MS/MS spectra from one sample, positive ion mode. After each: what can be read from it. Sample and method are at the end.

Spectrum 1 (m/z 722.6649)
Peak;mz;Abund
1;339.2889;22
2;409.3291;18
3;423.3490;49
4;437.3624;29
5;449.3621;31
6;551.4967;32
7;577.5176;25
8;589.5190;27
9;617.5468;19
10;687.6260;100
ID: [M+NH4]+ of DG 18:1_24:1, C45H84O5 (rule-based lipid annotation). Double-bond positions are not determined. RT = 552 s.
Peaks: 339.2889 C21H39O3+; 409.3291 C25H45O4+; 423.3490 C26H47O4+; 437.3624 C27H49O4+; 577.5176 C37H69O4+; 687.6260 C45H83O4+

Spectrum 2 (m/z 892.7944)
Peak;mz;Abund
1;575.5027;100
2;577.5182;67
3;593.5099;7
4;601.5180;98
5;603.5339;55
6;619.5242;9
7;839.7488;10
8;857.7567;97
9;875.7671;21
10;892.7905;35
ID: Likely formula C55H102O7 ([M+NH4]+, ion C55H106NO7+). RT = 555 s.
Peaks: 575.5027 C37H67O4+; 577.5182 C37H69O4+; 593.5099 C37H69O5+; 603.5339 C39H71O4+; 839.7488 C55H99O5+; 857.7567 C55H101O6+; 875.7671 C55H103O7+; 892.7905 C55H106NO7+ (precursor)

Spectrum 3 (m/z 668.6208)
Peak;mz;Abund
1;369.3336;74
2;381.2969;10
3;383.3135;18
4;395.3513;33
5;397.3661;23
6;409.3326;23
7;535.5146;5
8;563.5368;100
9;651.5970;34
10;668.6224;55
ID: Likely formula C41H78O5 ([M+NH4]+, ion C41H82NO5+). Likely class: Glycerolipids. RT = 557 s.
Peaks: 369.3336 C23H45O3+; 383.3135 C23H43O4+; 395.3513 C25H47O3+; 397.3661 C25H49O3+; 563.5368 C37H71O3+; 651.5970 C41H79O5+; 668.6224 C41H82NO5+ (precursor)

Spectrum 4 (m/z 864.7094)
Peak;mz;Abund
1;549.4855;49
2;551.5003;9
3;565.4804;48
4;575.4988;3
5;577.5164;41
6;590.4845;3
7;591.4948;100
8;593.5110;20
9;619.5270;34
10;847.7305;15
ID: Tentative composition C55H94NO6+. RT = 558 s.
Peaks: 549.4855 C35H65O4+; 551.5003 C35H67O4+; 565.4804 C35H65O5+; 577.5164 C37H69O4+; 591.4948 C37H67O5+; 593.5110 C37H69O5+; 619.5270 C39H71O5+

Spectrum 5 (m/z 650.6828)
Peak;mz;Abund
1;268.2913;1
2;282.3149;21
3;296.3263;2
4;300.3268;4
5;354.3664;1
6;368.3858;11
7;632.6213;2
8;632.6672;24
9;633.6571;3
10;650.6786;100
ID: Likely formula C43H87NO2 ([M+H]+, ion C43H88NO2+). RT = 559 s.
Peaks: 282.3149 C19H40N+; 300.3268 C19H42NO+; 632.6672 C43H86NO+; 633.6571 C43H85O2+; 650.6786 C43H88NO2+ (precursor)
Possible structures for C43H87NO2 [M+H]+ (probability): CCCCCCCCCCCCCCCCCCCCCCCC(=O)NC(CC)C(O)CCCCCCCCCCCCCCC (in silico) (0.08); CCCCCCCCCCCCCCCCCCCCCCCC(=O)NC(C)C(O)CCCCCCCCCCCCCCCC (in silico) (0.07); other (0.85)

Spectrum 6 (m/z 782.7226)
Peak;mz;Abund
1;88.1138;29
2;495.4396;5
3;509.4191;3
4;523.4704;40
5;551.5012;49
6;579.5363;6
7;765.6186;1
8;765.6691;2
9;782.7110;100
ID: The ion is C48H96NO6+. Likely class: Glycerolipids. RT = 562 s.
Peaks: 495.4396 C31H59O4+; 523.4704 C33H63O4+; 551.5012 C35H67O4+; 579.5363 C37H71O4+

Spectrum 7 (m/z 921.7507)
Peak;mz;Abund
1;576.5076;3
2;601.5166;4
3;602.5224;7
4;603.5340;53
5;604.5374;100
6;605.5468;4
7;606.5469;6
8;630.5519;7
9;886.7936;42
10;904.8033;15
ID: Tentative composition C57H102NaO7+. RT = 571 s

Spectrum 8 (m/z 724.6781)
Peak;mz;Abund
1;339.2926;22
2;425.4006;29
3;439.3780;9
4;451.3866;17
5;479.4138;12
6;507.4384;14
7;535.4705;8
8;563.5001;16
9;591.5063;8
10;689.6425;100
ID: The ion is C45H90NO5+. RT = 571 s.
Peaks: 339.2926 C24H37N+•; 425.4006 C27H53O3+; 439.3780 C27H51O4+; 689.6425 C45H85O4+

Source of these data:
Species: Homo sapiens
Treatment: vehicle control (untreated)
Method: positive ion mode
Material: white adipose tissue
Study: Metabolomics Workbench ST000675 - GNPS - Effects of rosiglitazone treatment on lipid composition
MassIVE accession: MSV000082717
